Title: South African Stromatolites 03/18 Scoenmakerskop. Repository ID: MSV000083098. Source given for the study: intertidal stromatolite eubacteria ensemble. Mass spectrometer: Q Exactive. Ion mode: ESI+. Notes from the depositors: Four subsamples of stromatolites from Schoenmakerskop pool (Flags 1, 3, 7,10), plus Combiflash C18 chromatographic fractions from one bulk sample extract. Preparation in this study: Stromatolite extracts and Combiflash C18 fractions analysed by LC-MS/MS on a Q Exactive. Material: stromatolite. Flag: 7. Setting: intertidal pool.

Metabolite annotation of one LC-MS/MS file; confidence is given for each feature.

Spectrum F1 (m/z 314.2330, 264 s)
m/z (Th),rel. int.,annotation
314.2327,18,precursor
296.2223,52,C17H30NO3+ (H2O lost)
268.2271,4,
250.2167,6,C16H28NO+ (CH2O2 + H2O lost)
163.1482,3,
118.0863,7,C5H12NO2+ (C12H20O2 lost)
116.0707,100,C5H10NO2+ (C12H22O2 lost)
114.0551,4,
97.1013,4,
95.0856,3,
86.0966,2,
83.0857,4,
81.0701,4,
ID: Composition C17H32NO4+; not identified further. Likely class: Carboxylic acids and derivatives. Confidence 1.00.

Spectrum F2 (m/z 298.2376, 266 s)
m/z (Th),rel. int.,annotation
298.2379,24,precursor
280.2269,4,
230.1753,10,C12H24NO3+ (C5H8 lost)
212.1645,2,
194.1539,6,C12H20NO+ (C5H12O2 lost)
185.1536,4,
177.1277,3,
167.1431,7,C11H19O+ (C6H13NO2 lost)
149.1327,17,C11H17+ (C6H15NO3 lost)
121.1015,3,
109.1013,3,
107.0856,4,
95.0856,8,C7H11+
93.0700,6,C7H9+
86.0966,100,C5H12N+
83.0857,4,C6H11+
81.0701,10,C6H9+
79.0545,2,
ID: Composition C17H32NO3+; not identified further. Confidence 1.00.

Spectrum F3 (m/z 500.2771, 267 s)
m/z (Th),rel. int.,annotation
359.2585,100,C23H35O3+ (C2H8NO4P lost)
201.1641,7,C15H21+
159.1170,10,C12H15+
145.1012,13,C11H13+
133.1012,11,C10H13+
131.0858,18,C10H11+
129.0695,7,C10H9+
129.0548,14,C6H9O3+
121.1011,10,C9H13+
119.0856,20,C9H11+
117.0700,13,C9H9+
107.0856,13,C8H11+
105.0701,17,C8H9+
95.0856,19,C7H11+
93.0699,23,C7H9+
91.0543,24,C7H7+
81.0701,17,C6H9+
79.0545,20,C6H7+
ID: Fragments are those of a lysophosphatidylethanolamine. Mass fits LPE 20:5, C25H42NO7P, as [M+H]+.

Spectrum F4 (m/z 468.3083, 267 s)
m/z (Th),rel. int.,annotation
450.2980,9,C22H45NO6P+ (H2O lost)
285.2434,5,C17H33O3+ (C5H14NO4P lost)
236.1497,7,
184.0736,100,C5H15NO4P+
125.0001,6,C2H6O4P+
104.1071,87,C5H14NO+
86.0966,17,C5H12N+
ID: LPC 14:0, C22H46NO7P, [M+H]+; lysophosphatidylcholine by its class-specific fragments.

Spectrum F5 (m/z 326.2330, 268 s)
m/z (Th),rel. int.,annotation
326.2329,15,precursor
308.2223,35,C18H30NO3+ (H2O lost)
280.2275,4,
262.2169,3,
193.1589,3,
186.0763,6,C8H12NO4+ (C10H20 lost)
184.0970,3,
175.1482,3,
169.1589,2,
151.1483,3,
140.0706,8,C7H10NO2+ (C11H22O2 lost)
116.0707,100,C5H10NO2+
114.0551,10,C5H8NO2+
109.1013,5,C8H13+
95.0856,11,C7H11+
81.0701,7,C6H9+
ID: Composition C18H32NO4+; not identified further. Likely class: Carboxylic acids and derivatives. Confidence 1.00.

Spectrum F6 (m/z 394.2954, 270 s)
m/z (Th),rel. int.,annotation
394.2956,91,precursor
335.2216,3,
173.1331,4,
157.0504,3,
144.1022,4,
135.1171,6,C10H15+
123.1174,5,C9H15+
110.1094,3,
109.1013,12,C8H13+
107.0857,6,C8H11+
95.0856,21,C7H11+
85.0286,100,C4H5O2+
81.0701,17,C6H9+
79.0544,2,
ID: CAR 16:3, C23H39NO4, [M+H]+; acylcarnitine by its class-specific fragments.

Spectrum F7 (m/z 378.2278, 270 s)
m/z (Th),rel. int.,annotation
378.2281,4,precursor
332.2225,29,C20H30NO3+ (CH2O2 lost)
314.2119,4,
194.1543,2,
177.1277,2,
167.1432,4,
166.0865,22,C9H12NO2+
149.1327,9,C11H17+
146.0602,5,C9H8NO+
120.0809,100,C8H10N+
107.0856,2,
95.0856,5,C7H11+
93.0700,4,
83.0857,2,
81.0701,5,C6H9+
ID: Likely formula C21H31NO5 ([M+H]+, ion C21H32NO5+). Likely class: Carboxylic acids and derivatives. Confidence 0.97.

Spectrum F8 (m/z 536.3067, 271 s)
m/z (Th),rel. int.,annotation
319.1757,3,
301.1649,6,C15H25O6+
283.1541,2,
219.1229,4,
201.1123,13,C10H17O4+
183.1018,25,C10H15O3+
119.0704,3,
101.0598,54,C5H9O2+
83.0494,100,C5H7O+
ID: Likely formula C25H42O11 ([M+NH4]+, ion C25H46NO11+). Confidence 0.94.

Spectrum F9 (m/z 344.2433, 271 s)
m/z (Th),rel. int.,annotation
344.2435,5,precursor
326.2326,4,C18H32NO4+ (H2O lost)
298.2379,55,C17H32NO3+ (CH2O2 lost)
280.2274,5,C17H30NO2+ (CH2O2 + H2O lost)
212.1647,2,
194.1540,5,
177.1275,3,C12H17O+ (C6H17NO4 lost)
167.1432,6,
149.1326,15,
132.1020,23,C6H14NO2+
130.0863,3,C6H12NO2+
109.1013,3,C8H13+
107.0856,4,C8H11+
95.0856,8,C7H11+
93.0700,5,C7H9+
86.0966,100,C5H12N+
83.0857,3,C6H11+
81.0701,7,C6H9+
ID: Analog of 3-hydroxydecanoyl leucine (CCCCCCCC(O)CC(=O)NC(CC(C)C)C(=O)O); mass difference +42.0106, +C2H2O. Ion C18H34NO5+, neutral C18H33NO5. Treat the relationship as a lead only.

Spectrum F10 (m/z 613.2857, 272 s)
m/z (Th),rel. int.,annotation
613.2835,100,precursor
513.2312,9,C23H38NaO11+ (C5H8O2 lost)
495.2197,11,C23H36NaO10+ (C5H10O3 lost)
427.1942,6,C19H32NaO9+ (C9H14O4 lost)
413.1799,7,
409.1841,9,C19H30NaO8+
395.1678,10,C18H28NaO8+
341.1571,3,C15H26NaO7+
327.1418,11,C14H24NaO7+
323.1475,5,C15H24NaO6+
313.1274,3,
309.1312,25,C14H22NaO6+
295.1151,13,C13H20NaO6+
241.1041,6,C10H18NaO5+
227.0892,6,C9H16NaO5+
223.0940,8,C10H16NaO4+
209.0786,17,C9H14NaO4+
195.0631,3,C8H12NaO4+
ID: Likely formula C28H46O13 ([M+Na]+, ion C28H46NaO13+). Confidence 0.91.

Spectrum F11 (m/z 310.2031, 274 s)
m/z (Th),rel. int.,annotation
310.2018,100,precursor
292.1909,26,C17H26NO3+ (H2O lost)
282.2066,93,C16H28NO3+ (CO lost)
264.1960,67,C16H26NO2+ (CH2O2 lost)
254.2121,9,C15H28NO2+ (C2O2 lost)
177.1274,10,C12H17O+ (C5H11NO3 lost)
167.1433,19,C11H19O+ (C6H9NO3 lost)
156.0657,11,C7H10NO3+ (C10H18O lost)
149.1327,40,C11H17+ (C6H11NO4 lost)
137.1327,13,C10H17+ (C7H11NO4 lost)
116.0707,85,C5H10NO2+ (C12H18O2 lost)
114.0551,24,C5H8NO2+ (C12H20O2 lost)
107.0856,12,C8H11+
98.0601,25,C5H8NO+
95.0856,28,C7H11+
93.0700,16,C7H9+
83.0858,17,C6H11+
81.0701,37,C6H9+
ID: Composition C17H28NO4+; not identified further. Likely class: Carboxylic acids and derivatives. Confidence 0.99.

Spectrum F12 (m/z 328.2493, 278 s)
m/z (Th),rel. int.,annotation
328.2482,15,precursor
310.2381,48,C18H32NO3+ (H2O lost)
296.1939,5,
282.2431,2,
278.1839,17,
264.2331,2,
250.1887,3,
232.1781,3,
204.1832,2,
138.0631,8,
137.0600,11,C8H9O2+ (C10H25NO2 lost)
116.0708,100,C5H10NO2+
114.0552,4,
97.1012,2,
95.0856,4,
83.0857,2,
81.0702,3,
ID: Likely formula C18H33NO4 ([M+H]+, ion C18H34NO4+). Likely class: Carboxylic acids and derivatives. Confidence 0.89.
